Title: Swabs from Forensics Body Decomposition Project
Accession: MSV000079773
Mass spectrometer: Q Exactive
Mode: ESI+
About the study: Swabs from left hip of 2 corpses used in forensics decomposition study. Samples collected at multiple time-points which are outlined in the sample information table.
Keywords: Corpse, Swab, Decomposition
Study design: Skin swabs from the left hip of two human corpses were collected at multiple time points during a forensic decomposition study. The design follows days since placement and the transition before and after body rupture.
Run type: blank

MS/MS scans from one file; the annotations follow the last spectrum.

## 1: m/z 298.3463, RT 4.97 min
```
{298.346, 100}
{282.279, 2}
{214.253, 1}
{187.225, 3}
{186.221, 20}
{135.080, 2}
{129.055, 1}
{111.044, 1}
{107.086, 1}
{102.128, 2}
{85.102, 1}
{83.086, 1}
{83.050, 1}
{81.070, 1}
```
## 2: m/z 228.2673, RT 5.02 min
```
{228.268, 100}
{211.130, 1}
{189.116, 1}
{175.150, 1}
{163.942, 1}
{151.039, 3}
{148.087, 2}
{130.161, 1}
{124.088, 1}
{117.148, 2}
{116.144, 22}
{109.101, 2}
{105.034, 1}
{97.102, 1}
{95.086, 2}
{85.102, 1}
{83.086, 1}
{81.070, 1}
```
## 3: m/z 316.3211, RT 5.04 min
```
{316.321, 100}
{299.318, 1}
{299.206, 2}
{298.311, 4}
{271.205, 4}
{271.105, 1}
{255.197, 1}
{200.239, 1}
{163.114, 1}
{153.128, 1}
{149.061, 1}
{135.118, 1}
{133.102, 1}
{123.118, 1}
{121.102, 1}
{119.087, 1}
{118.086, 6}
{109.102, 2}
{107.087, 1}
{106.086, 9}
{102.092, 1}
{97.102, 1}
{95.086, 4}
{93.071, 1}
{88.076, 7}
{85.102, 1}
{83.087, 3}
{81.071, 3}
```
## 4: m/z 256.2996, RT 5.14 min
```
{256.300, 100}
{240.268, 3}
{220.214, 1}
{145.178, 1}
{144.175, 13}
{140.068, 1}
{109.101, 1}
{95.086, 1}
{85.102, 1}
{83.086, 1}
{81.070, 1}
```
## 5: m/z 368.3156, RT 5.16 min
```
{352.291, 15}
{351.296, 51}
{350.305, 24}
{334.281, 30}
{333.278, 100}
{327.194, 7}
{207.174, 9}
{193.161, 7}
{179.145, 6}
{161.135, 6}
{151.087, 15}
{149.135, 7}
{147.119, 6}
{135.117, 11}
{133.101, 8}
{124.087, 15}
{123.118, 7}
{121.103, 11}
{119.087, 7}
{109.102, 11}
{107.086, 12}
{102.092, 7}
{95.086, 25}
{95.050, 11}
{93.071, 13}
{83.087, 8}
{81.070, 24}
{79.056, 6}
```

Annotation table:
1 (298.3463): Ion formula C20H44N+; adduct and structure open. Likely class: Organonitrogen compounds.
Peak formulas, by exact mass: m/z 102.128 C6H16N+ (C14H28 lost); m/z 186.221 C12H28N+ (C8H16 lost); m/z 298.346 C20H44N+ precursor
2 (228.2673): Ion formula C15H34N+; adduct and structure open.
Peak formulas, by exact mass: m/z 83.086 C6H11+ (C9H23N lost); m/z 116.144 C7H18N+ (C8H16 lost); m/z 228.268 C15H34N+ precursor
3 (316.3211): Ion formula C19H42NO2+; adduct and structure open.
Peak formulas, by exact mass: m/z 81.071 C6H9+; m/z 83.087 C6H11+; m/z 85.102 C6H13+; m/z 93.071 C7H9+; m/z 95.086 C7H11+; m/z 97.102 C7H13+; m/z 107.087 C8H11+; m/z 109.102 C8H13+; m/z 121.102 C9H13+ (C10H29NO2 lost); m/z 123.118 C9H15+ (C10H27NO2 lost); m/z 135.118 C10H15+ (C9H27NO2 lost); m/z 153.128 C10H17O+ (C9H25NO lost); m/z 200.239 C13H30N+ (C6H12O2 lost); m/z 298.311 C19H40NO+ (H2O lost); m/z 316.321 C19H42NO2+ precursor
4 (256.2996): Ion formula C17H38N+; adduct and structure open.
Peak formulas, by exact mass: m/z 83.086 C6H11+ (C11H27N lost); m/z 85.102 C6H13+ (C11H25N lost); m/z 144.175 C9H22N+ (C8H16 lost); m/z 240.268 C16H34N+ (CH4 lost); m/z 256.300 C17H38N+ precursor
5 (368.3156): Ion formula C22H42NO3+; adduct and structure open.
Peak formulas, by exact mass: m/z 81.070 C6H9+; m/z 95.050 C6H7O+; m/z 95.086 C7H11+; m/z 107.086 C8H11+; m/z 109.102 C8H13+; m/z 133.101 C10H13+; m/z 135.117 C10H15+; m/z 207.174 C14H23O+ (C8H19NO2 lost); m/z 333.278 C22H37O2+ (H2O + NH3 lost); m/z 350.305 C22H40NO2+ (H2O lost)
